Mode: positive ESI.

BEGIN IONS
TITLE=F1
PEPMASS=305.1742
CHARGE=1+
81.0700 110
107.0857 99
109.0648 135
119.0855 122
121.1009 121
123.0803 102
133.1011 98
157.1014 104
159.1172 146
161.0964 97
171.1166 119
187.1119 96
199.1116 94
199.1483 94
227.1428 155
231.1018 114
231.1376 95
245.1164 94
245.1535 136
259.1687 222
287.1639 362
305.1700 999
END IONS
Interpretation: Unassigned. RT 8.7 min.

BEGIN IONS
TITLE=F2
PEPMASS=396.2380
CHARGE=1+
81.0701 63 C6H9+
83.0494 829 C5H7O+
93.0700 123 C7H9+
95.0493 463 C6H7O+
95.0856 253 C7H11+
97.0649 78 C6H9O+
107.0857 134 C8H11+
115.0755 107 C6H11O2+
121.1013 257 C9H13+
123.0805 162
137.0962 151 C9H13O+
139.1119 358 C9H15O+
140.1070 83 C8H14NO+
143.0705 101 C7H11O3+
156.1385 74 C9H18NO+
163.1119 106 C11H15O+
165.0912 999 C10H13O2+
179.1432 293 C12H19O+
214.1443 74 C11H20NO3+ (loss of C10H14O3)
360.2174 77 C21H30NO4+ (loss of 2 H2O)
378.2278 237 C21H32NO5+ (loss of H2O)
396.2406 155 C21H34NO6+ (precursor)
END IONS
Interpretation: The ion is C21H34NO6+. RT 8.8 min.

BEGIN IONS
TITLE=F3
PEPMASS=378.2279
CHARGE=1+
81.0702 75 C6H9+
93.0701 174 C7H9+
95.0493 733 C6H7O+
95.0857 278 C7H11+
97.0650 92 C6H9O+
99.0442 97 C5H7O2+
101.0599 45 C5H9O2+
105.0701 47 C8H9+
107.0858 113 C8H11+
113.0597 55 C6H9O2+
121.1014 372 C9H13+
123.0808 75
137.0963 199 C9H13O+
139.1119 356 C9H15O+
149.0965 159 C10H13O+
156.1386 100 C9H18NO+
165.0913 999 C10H13O2+
181.1224 86 C11H17O2+ (loss of C10H15NO3)
214.1435 44 C11H20NO3+ (loss of C10H12O2)
337.1775 106
343.1902 48 C21H27O4+ (loss of H2O + NH3)
361.2021 46 C21H29O5+ (loss of NH3)
END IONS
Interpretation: The ion is C21H32NO5+. RT 8.8 min.

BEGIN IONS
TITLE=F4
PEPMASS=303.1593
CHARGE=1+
83.0857 76 C6H11+
95.0858 51 C7H11+
97.0650 50 C6H9O+
109.0651 50 C7H9O+ (loss of C11H14O3)
119.0856 51 C9H11+ (loss of C9H12O4)
125.0961 65 C8H13O+ (loss of C10H10O3)
151.0755 80 C9H11O2+ (loss of C9H12O2)
161.0602 61 C10H9O2+ (loss of C8H14O2)
161.0962 66 C11H13O+ (loss of C7H10O3)
175.1123 57 C12H15O+ (loss of C6H8O3)
187.0755 51 C12H11O2+ (loss of C6H12O2)
201.0911 124 C13H13O2+ (loss of C5H10O2)
202.0989 108 C13H14O2+•
203.1067 168 C13H15O2+ (loss of C5H8O2)
227.1070 105 C15H15O2+ (loss of C3H8O2)
229.1200 57
243.1385 145 C16H19O2+ (loss of C2H4O2)
245.1176 470 C15H17O3+ (loss of C3H6O)
257.1538 69 C17H21O2+ (loss of CH2O2)
261.1491 118 C16H21O3+ (loss of C2H2O)
285.1490 75 C18H21O3+ (loss of H2O)
303.1586 999 C18H23O4+ (precursor)
END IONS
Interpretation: The ion is C18H23O4+. RT 8.8 min.

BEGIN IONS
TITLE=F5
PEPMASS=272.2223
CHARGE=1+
81.0702 70 C6H9+ (loss of C9H21NO3)
83.0858 49 C6H11+ (loss of C9H19NO3)
95.0856 145 C7H11+ (loss of C8H19NO3)
107.0855 55 C8H11+ (loss of C7H19NO3)
109.1011 118 C8H13+ (loss of C7H17NO3)
111.0443 73 C6H7O2+ (loss of C9H23NO)
121.1012 106 C9H13+ (loss of C6H17NO3)
123.0806 68
135.1168 79 C10H15+ (loss of C5H15NO3)
139.0753 75 C8H11O2+ (loss of C7H19NO)
141.0916 58 C8H13O2+ (loss of C7H17NO)
149.1323 50 C11H17+ (loss of C4H13NO3)
152.1433 72 C10H18N+ (loss of C5H12O3)
167.1068 51
177.1273 52 C12H17O+ (loss of C3H13NO2)
191.1801 67 C14H23+ (loss of CH7NO3)
195.1381 177 C12H19O2+ (loss of C3H11NO)
208.2061 195 C14H26N+ (loss of CH2O2 + H2O)
237.1494 85
237.1851 58 C15H25O2+ (loss of H2O + NH3)
254.2118 999 C15H28NO2+ (loss of H2O)
255.1594 201
END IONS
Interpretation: Likely formula C15H29NO3 ([M+H]+, ion C15H30NO3+). RT 8.8 min.

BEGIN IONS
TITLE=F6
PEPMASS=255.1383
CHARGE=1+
95.0856 57 C7H11+ (loss of C10H8O2)
97.0648 51 C6H9O+ (loss of C11H10O)
103.0543 47 C8H7+ (loss of C9H12O2)
107.0857 48 C8H11+ (loss of C9H8O2)
109.1013 46 C8H13+ (loss of C9H6O2)
121.1013 47 C9H13+ (loss of C8H6O2)
123.0804 54
131.0493 126 C9H7O+ (loss of C8H12O)
131.0857 81 C10H11+ (loss of C7H8O2)
135.0808 39 C9H11O+ (loss of C8H8O)
137.0962 95 C9H13O+ (loss of C8H6O)
139.0756 38 C8H11O2+ (loss of C9H8)
159.0805 52 C11H11O+ (loss of C6H8O)
159.1173 46 C12H15+ (loss of C5H4O2)
177.1276 46
179.1075 35 C11H15O2+ (loss of C6H4)
194.1095 42 C15H14+•
195.1379 115
209.1328 54 C16H17+ (loss of CH2O2)
219.1177 135 C17H15+ (loss of 2 H2O)
240.1140 54 C16H16O2+•
255.1386 999 C17H19O2+ (precursor)
END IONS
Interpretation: Likely formula C17H18O2 ([M+H]+, ion C17H19O2+). RT 8.9 min.

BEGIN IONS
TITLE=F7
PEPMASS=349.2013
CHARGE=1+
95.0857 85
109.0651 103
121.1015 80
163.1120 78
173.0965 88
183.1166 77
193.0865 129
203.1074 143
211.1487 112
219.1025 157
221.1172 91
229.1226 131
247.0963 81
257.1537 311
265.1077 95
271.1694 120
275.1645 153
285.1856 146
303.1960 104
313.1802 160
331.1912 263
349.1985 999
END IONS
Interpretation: No annotation. RT 8.9 min.

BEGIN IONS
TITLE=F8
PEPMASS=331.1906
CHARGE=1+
109.0649 72 C7H9O+
109.1014 339 C8H13+
111.1171 292 C8H15+
119.0857 84 C9H11+
145.1015 73 C11H13+ (loss of C9H14O4)
157.1017 70 C12H13+ (loss of C8H14O4)
159.0807 247 C11H11O+ (loss of C9H16O3)
171.0806 76 C12H11O+ (loss of C8H16O3)
173.0964 76 C12H13O+ (loss of C8H14O3)
185.0960 139 C13H13O+ (loss of C7H14O3)
195.1168 66 C15H15+ (loss of C5H12O4)
199.1123 83 C14H15O+ (loss of C6H12O3)
203.0702 141 C12H11O3+ (loss of C8H16O)
211.1119 67 C15H15O+ (loss of C5H12O3)
225.1638 86 C17H21+ (loss of C3H6O4)
267.1753 111 C19H23O+ (loss of CH2O2 + H2O)
269.1890 115
271.1697 82 C18H23O2+ (loss of C2H4O2)
285.1858 108 C19H25O2+ (loss of CH2O2)
295.1694 87 C20H23O2+ (loss of 2 H2O)
313.1801 236 C20H25O3+ (loss of H2O)
331.1897 999 C20H27O4+ (precursor)
END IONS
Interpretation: The ion is C20H27O4+. RT 9.0 min.

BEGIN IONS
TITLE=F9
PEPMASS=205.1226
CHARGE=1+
91.0543 64 C7H7+ (loss of C6H10O2)
95.0493 605 C6H7O+ (loss of C7H10O)
105.0336 161 C7H5O+ (loss of C6H12O)
109.0646 77 C7H9O+ (loss of C6H8O)
117.0701 65 C9H9+ (loss of C4H8O2)
119.0854 71 C9H11+ (loss of C4H6O2)
121.0286 502 C7H5O2+ (loss of C6H12)
121.0648 133 C8H9O+ (loss of C5H8O)
122.0727 172 C8H10O+•
123.0439 71 C7H7O2+ (loss of C6H10)
131.0856 86 C10H11+ (loss of C3H6O2)
135.0444 140 C8H7O2+ (loss of C5H10)
137.0960 199 C9H13O+ (loss of C4H4O)
145.1012 197 C11H13+ (loss of C2H4O2)
147.0802 66 C10H11O+ (loss of C3H6O)
149.0597 63 C9H9O2+ (loss of C4H8)
159.1170 283 C12H15+ (loss of CH2O2)
163.0754 83 C10H11O2+ (loss of C3H6)
163.1117 113 C11H15O+ (loss of C2H2O)
177.1272 76 C12H17O+ (loss of CO)
187.1123 142 C13H15O+ (loss of H2O)
205.1223 999 C13H17O2+ (precursor)
END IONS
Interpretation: The ion is C13H17O2+. RT 9.1 min.

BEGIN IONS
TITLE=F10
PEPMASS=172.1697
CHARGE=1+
81.0701 7
83.0857 7
85.1016 10 C6H13+ (loss of C4H9NO)
88.0759 211 C4H10NO+ (loss of C6H12)
95.0856 10 C7H11+ (loss of C3H11NO)
100.0757 8
102.0915 110 C5H12NO+ (loss of C5H10)
109.1013 19 C8H13+ (loss of C2H9NO)
116.1070 28 C6H14NO+ (loss of C4H8)
130.1228 5
148.9770 14
172.1698 999 C10H22NO+ (precursor)
END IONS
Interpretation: Likely formula C10H21NO ([M+H]+, ion C10H22NO+). RT 9.1 min.
Chance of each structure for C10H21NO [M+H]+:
- Decanamide, CCCCCCCCCC(N)=O, p=0.20
- not listed, p=0.80

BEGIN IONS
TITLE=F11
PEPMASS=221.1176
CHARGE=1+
85.0286 999 C4H5O2+ (loss of C9H12O)
90.9767 82
93.0701 28
94.0653 53
95.0493 29
95.0856 67 C7H11+ (loss of C6H6O3)
105.0700 27
109.0651 37
119.0857 36
121.0648 70 C8H9O+ (loss of C5H8O2)
125.0599 34
133.1013 41 C10H13+ (loss of C3H4O3)
135.0805 40
137.0712 26
137.0962 221 C9H13O+ (loss of C4H4O2)
143.0855 36
161.0963 428 C11H13O+ (loss of C2H4O2)
163.0756 94 C10H11O2+ (loss of C3H6O)
175.1120 28
179.1071 36
203.1067 77 C13H15O2+ (loss of H2O)
221.1172 105 C13H17O3+ (precursor)
END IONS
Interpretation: The ion is C13H17O3+. RT 9.1 min.

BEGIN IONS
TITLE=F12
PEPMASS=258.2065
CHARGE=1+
81.0701 107 C6H9+ (loss of C8H19NO3)
83.0857 81 C6H11+ (loss of C8H17NO3)
93.0699 43 C7H9+ (loss of C7H19NO3)
95.0856 92 C7H11+ (loss of C7H17NO3)
97.0649 32
97.1012 68 C7H13+ (loss of C7H15NO3)
107.0856 91 C8H11+ (loss of C6H17NO3)
109.1012 24
111.0805 34
121.1012 77 C9H13+ (loss of C5H15NO3)
124.1122 21
131.0855 29
135.1168 26
163.1482 248 C12H19+ (loss of C2H9NO3)
173.1326 95 C13H17+ (loss of CH11NO3)
180.1748 273 C12H22N+ (loss of C2H6O3)
181.1587 113 C12H21O+ (loss of C2H7NO2)
191.1431 24
198.1853 45 C12H24NO+ (loss of C2H4O2)
208.1697 65 C13H22NO+ (loss of CH6O2)
226.1803 999 C13H24NO2+ (loss of CH4O)
258.2062 24 C14H28NO3+ (precursor)
END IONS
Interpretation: The ion is C14H28NO3+. Likely class: Fatty Acyls. RT 9.1 min.

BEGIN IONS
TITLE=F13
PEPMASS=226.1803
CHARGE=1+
79.0545 59 C6H7+ (loss of C7H17NO2)
81.0702 284 C6H9+ (loss of C7H15NO2)
83.0858 241 C6H11+ (loss of C7H13NO2)
93.0700 117 C7H9+ (loss of C6H15NO2)
95.0857 235 C7H11+ (loss of C6H13NO2)
97.0650 71 C6H9O+ (loss of C7H15NO)
97.1013 178 C7H13+ (loss of C6H11NO2)
107.0856 190 C8H11+ (loss of C5H13NO2)
109.1013 58 C8H13+ (loss of C5H11NO2)
110.0965 62 C7H12N+ (loss of C6H12O2)
111.0805 78 C7H11O+ (loss of C6H13NO)
114.0915 58 C6H12NO+ (loss of C7H12O)
121.1013 184 C9H13+ (loss of C4H11NO2)
124.1122 92 C8H14N+ (loss of C5H10O2)
138.1278 66 C9H16N+ (loss of C4H8O2)
163.1483 358 C12H19+ (loss of CH5NO2)
173.1328 96 C13H17+ (loss of 2 H2O + NH3)
180.1749 816 C12H22N+ (loss of CH2O2)
181.1588 120 C12H21O+ (loss of CH3NO)
198.1854 95
208.1699 86 C13H22NO+ (loss of H2O)
226.1805 999 C13H24NO2+ (precursor)
END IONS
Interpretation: Level 3: related to the [M+H-H2O]+ ion of Brassylic acid, O=C(O)CCCCCCCCCCCC(=O)O, with +HN -O (-0.9840 Da). That gives C13H24NO2+. Probably O replaced by NH (such as acid to amide); the site is not known. The formula is firmer than the structure. May be an in-source fragment of F12. RT 9.1 min.

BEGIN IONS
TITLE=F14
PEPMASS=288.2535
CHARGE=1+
85.1013 12 C6H13+
88.0759 999 C4H10NO+
95.0857 18 C7H11+ (loss of C9H23NO3)
106.0864 267 C4H12NO2+ (loss of C12H22O)
109.1011 13 C8H13+ (loss of C8H21NO3)
227.2009 559 C14H27O2+ (loss of C2H7NO)
288.2534 391 C16H34NO3+ (precursor)
END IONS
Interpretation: Putatively Lauryl diethanolamide (C16H33NO3, [M+H]+): CCCCCCCCCCCC(=O)N(CCO)CCO The spectrum does not place double bonds or branches. Compound class: Lipids and lipid-like molecules / Fatty Acyls. RT 9.2 min.

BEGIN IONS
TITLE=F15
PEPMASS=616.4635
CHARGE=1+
75.0441 35
85.9384 41
89.0596 48 C4H9O2+
97.0650 97 C6H9O+
97.1015 69 C7H13+
99.0806 63 C6H11O+
101.0963 73 C6H13O+
109.1019 59 C8H13+
115.0756 206 C6H11O2+
117.0548 197 C5H9O3+
117.0912 999 C6H13O2+
125.0963 141 C8H13O+
133.0866 36
157.1225 309 C9H17O2+
169.1223 53 C10H17O2+
171.0467 38
175.1327 409 C9H19O3+
233.1754 174 C12H25O4+
239.8624 42
402.8998 41
END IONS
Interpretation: PPG (10), CC(O)COC(C)COC(C)COC(C)COC(C)COC(C)COC(C)COC(C)COC(C)COC(C)CO or a close isomer (C30H62O11, [M+NH4]+). Likely class: Organooxygen compounds. RT 9.2 min.
Chance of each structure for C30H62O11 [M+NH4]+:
- PPG (10), CC(O)COC(C)COC(C)COC(C)COC(C)COC(C)COC(C)COC(C)COC(C)COC(C)CO, p=0.46
- CC(O)COC(C)COC(C)COC(C)COC(C)COCC(C)OCC(C)OCC(C)OCC(C)OCC(C)O, p=0.10
- not listed, p=0.44

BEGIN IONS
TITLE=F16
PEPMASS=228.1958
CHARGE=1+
81.0701 398 C6H9+ (loss of C7H17NO2)
83.0857 383 C6H11+ (loss of C7H15NO2)
93.0699 119 C7H9+ (loss of C6H17NO2)
95.0855 999 C7H11+ (loss of C6H15NO2)
97.0648 88 C6H9O+ (loss of C7H17NO)
97.1012 278 C7H13+ (loss of C6H13NO2)
105.0699 71 C8H9+ (loss of C5H17NO2)
107.0855 75 C8H11+ (loss of C5H15NO2)
109.1012 650 C8H13+ (loss of C5H13NO2)
111.0804 119 C7H11O+ (loss of C6H15NO)
119.0856 182 C9H11+ (loss of C4H15NO2)
123.1168 90 C9H15+ (loss of C4H11NO2)
133.1012 235 C10H13+ (loss of C3H13NO2)
135.1168 68 C10H15+ (loss of C3H11NO2)
137.0961 89
147.1168 130 C11H15+ (loss of C2H11NO2)
149.1325 80 C11H17+ (loss of C2H9NO2)
151.1481 118 C11H19+ (loss of C2H7NO2)
175.1482 715 C13H19+ (loss of 2 H2O + NH3)
193.1587 297 C13H21O+ (loss of H2O + NH3)
211.1692 95 C13H23O2+ (loss of NH3)
228.1965 116 C13H26NO2+ (precursor)
END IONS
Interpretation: The ion is C13H26NO2+. Likely class: Fatty Acyls. RT 9.4 min.

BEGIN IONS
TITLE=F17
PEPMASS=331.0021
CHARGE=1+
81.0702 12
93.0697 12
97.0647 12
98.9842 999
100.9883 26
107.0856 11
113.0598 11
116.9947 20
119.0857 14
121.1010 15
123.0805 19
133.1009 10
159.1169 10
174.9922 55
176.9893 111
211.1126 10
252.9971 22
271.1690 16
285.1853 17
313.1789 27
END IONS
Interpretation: No confident match or formula. RT 9.4 min.

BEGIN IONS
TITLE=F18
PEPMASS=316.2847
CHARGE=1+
81.0701 819 C6H9+
83.0857 709 C6H11+
93.0697 263 C7H9+
95.0856 999 C7H11+
97.0648 343 C6H9O+
97.1012 629 C7H13+
107.0855 322 C8H11+
109.1012 722 C8H13+
111.0443 318 C6H7O2+
111.1170 339 C8H15+
113.0593 246 C6H9O2+
119.0857 381 C9H11+ (loss of C9H27NO3)
121.1011 461 C9H13+ (loss of C9H25NO3)
123.1168 442 C9H15+ (loss of C9H23NO3)
133.1011 366 C10H13+ (loss of C8H25NO3)
137.1320 233 C10H17+ (loss of C8H21NO3)
147.1169 365 C11H15+ (loss of C7H23NO3)
161.1329 284 C12H17+ (loss of C6H21NO3)
245.2264 678 C18H29+ (loss of H9NO3)
263.2366 705 C18H31O+ (loss of 2 H2O + NH3)
280.2637 462 C18H34NO+ (loss of 2 H2O)
298.2740 252 C18H36NO2+ (loss of H2O)
END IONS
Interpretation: The ion is C18H38NO3+. RT 9.4 min.

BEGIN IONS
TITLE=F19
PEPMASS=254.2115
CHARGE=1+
83.0856 39
85.0285 45 C4H5O2+ (loss of C11H23N)
91.0540 19
93.0699 63 C7H9+ (loss of C8H19NO2)
95.0491 12
95.0856 315 C7H11+ (loss of C8H17NO2)
100.1121 798 C6H14N+ (loss of C9H14O2)
101.0597 25
107.0853 14
109.0643 13
109.1013 148 C8H13+ (loss of C7H15NO2)
111.0804 14
113.0597 35
119.0856 143 C9H11+ (loss of C6H17NO2)
127.1119 14
137.0962 210 C9H13O+ (loss of C6H15NO)
155.1068 999 C9H15O2+ (loss of C6H13N)
201.1636 14
219.1749 15
236.1736 12
237.1846 23
254.2117 342 C15H28NO2+ (precursor)
END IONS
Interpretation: The ion is C15H28NO2+. RT 9.4 min.

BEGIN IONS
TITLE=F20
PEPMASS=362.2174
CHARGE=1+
85.0649 183 C5H9O+
93.0698 202 C7H9+
95.0491 172 C6H7O+
95.0856 284 C7H11+
97.0648 911 C6H9O+
99.0441 999 C5H7O2+
99.0804 118 C6H11O+
101.0597 474 C5H9O2+
107.0856 132 C8H11+
109.1013 198 C8H13+
111.0806 451 C7H11O+
113.0597 576 C6H9O2+
115.0754 262 C6H11O2+
120.1021 296
121.1013 110 C9H13+
123.0803 298
123.1168 119 C9H15+
131.0702 134 C6H11O3+
137.0962 150 C9H13O+
157.0859 142 C8H13O3+
277.2163 107
295.2263 232
END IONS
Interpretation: The ion is C17H32NO7+. RT 9.4 min.

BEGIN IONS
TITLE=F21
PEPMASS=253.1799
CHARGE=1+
95.0492 208 C6H7O+ (loss of C9H18O2)
95.0856 152 C7H11+ (loss of C8H14O3)
107.0857 125 C8H11+ (loss of C7H14O3)
109.1012 126 C8H13+ (loss of C7H12O3)
113.0596 122 C6H9O2+ (loss of C9H16O)
119.0853 117 C9H11+ (loss of C6H14O3)
123.0416 347
123.0803 155
133.1011 125 C10H13+ (loss of C5H12O3)
135.0804 104 C9H11O+ (loss of C6H14O2)
137.0584 134
147.1165 107 C11H15+ (loss of C4H10O3)
151.1118 97 C10H15O+ (loss of C5H10O2)
175.1121 112 C12H15O+ (loss of C3H10O2)
175.1488 112 C13H19+ (loss of C2H6O3)
179.0679 114
179.1070 179 C11H15O2+ (loss of C4H10O)
193.1226 112 C12H17O2+ (loss of C3H8O)
195.1004 211
197.1173 999 C11H17O3+ (loss of C4H8)
235.1698 180 C15H23O2+ (loss of H2O)
253.1809 546 C15H25O3+ (precursor)
END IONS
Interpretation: Likely formula C15H24O3 ([M+H]+, ion C15H25O3+). RT 9.5 min.

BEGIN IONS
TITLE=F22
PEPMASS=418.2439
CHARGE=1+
81.0700 232 C6H9+
95.0856 363 C7H11+
97.0649 700 C6H9O+
99.0441 581 C5H7O2+
101.0598 359 C5H9O2+
107.0856 218 C8H11+
109.0650 276 C7H9O+
109.1011 635 C8H13+
111.0442 477 C6H7O2+
111.0803 402 C7H11O+
113.0597 477 C6H9O2+
121.1012 324 C9H13+
123.0803 528
129.0546 513 C6H9O3+
137.0961 253 C9H13O+
147.0650 267 C6H11O4+
173.1172 241 C9H17O3+
183.1018 230 C10H15O3+
201.1120 999 C10H17O4+
229.1435 518 C12H21O4+ (loss of C8H15NO4)
383.2463 577
401.2157 330
END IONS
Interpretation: Best ion formula, uncertain: C20H36NO8+. RT 9.6 min.

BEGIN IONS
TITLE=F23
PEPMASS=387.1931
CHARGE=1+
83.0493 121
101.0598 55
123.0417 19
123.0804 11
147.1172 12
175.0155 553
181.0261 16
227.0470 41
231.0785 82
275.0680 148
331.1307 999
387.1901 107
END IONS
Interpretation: Not annotated. RT 9.6 min.

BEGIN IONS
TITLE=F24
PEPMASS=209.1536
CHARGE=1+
81.0700 53 C6H9+ (loss of C7H12O2)
84.9598 125
85.0650 57 C5H9O+ (loss of C8H12O)
93.0698 70 C7H9+ (loss of C6H12O2)
95.0856 65 C7H11+ (loss of C6H10O2)
107.0856 130 C8H11+ (loss of C5H10O2)
109.1013 88 C8H13+ (loss of C5H8O2)
121.1011 141 C9H13+ (loss of C4H8O2)
123.0803 53
123.1167 52 C9H15+ (loss of C4H6O2)
125.0962 57 C8H13O+ (loss of C5H8O)
133.1012 59 C10H13+ (loss of C3H8O2)
135.0805 79 C9H11O+ (loss of C4H10O)
135.1167 124 C10H15+ (loss of C3H6O2)
149.0964 130 C10H13O+ (loss of C3H8O)
149.1326 56 C11H17+ (loss of C2H4O2)
153.0907 119 C9H13O2+ (loss of C4H8)
163.1115 57 C11H15O+ (loss of C2H6O)
163.1484 73 C12H19+ (loss of CH2O2)
167.1064 68 C10H15O2+ (loss of C3H6)
191.1428 68 C13H19O+ (loss of H2O)
209.1537 999 C13H21O2+ (precursor)
END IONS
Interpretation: The ion is C13H21O2+. RT 9.6 min.

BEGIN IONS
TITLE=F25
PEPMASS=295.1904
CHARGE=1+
81.0701 146 C6H9+
83.0857 195 C6H11+
85.0285 705 C4H5O2+
90.9767 188
95.0856 142 C7H11+
97.1012 194 C7H13+ (loss of C10H14O4)
101.0234 281 C4H5O3+ (loss of C13H22O)
107.0856 156 C8H11+ (loss of C9H16O4)
109.1013 199 C8H13+ (loss of C9H14O4)
121.1012 182 C9H13+ (loss of C8H14O4)
125.0962 216 C8H13O+ (loss of C9H14O3)
133.1012 145 C10H13+ (loss of C7H14O4)
139.1118 234 C9H15O+ (loss of C8H12O3)
175.1118 293 C12H15O+ (loss of C5H12O3)
179.0683 140
189.1123 182 C9H17O4+ (loss of C8H10)
193.1224 288 C12H17O2+ (loss of C5H10O2)
221.1174 999 C13H17O3+ (loss of C4H10O)
237.1099 313
239.1279 210 C13H19O4+ (loss of C4H8)
277.2165 337
295.1908 206 C17H27O4+ (precursor)
END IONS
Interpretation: The ion is C17H27O4+. RT 9.6 min.

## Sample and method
Source given for the study: environmental samples
Instrument: Q Exactive
Preparation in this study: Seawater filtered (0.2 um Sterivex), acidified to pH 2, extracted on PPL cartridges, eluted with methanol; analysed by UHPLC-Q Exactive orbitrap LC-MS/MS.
Setting: dark incubation experiment
Material: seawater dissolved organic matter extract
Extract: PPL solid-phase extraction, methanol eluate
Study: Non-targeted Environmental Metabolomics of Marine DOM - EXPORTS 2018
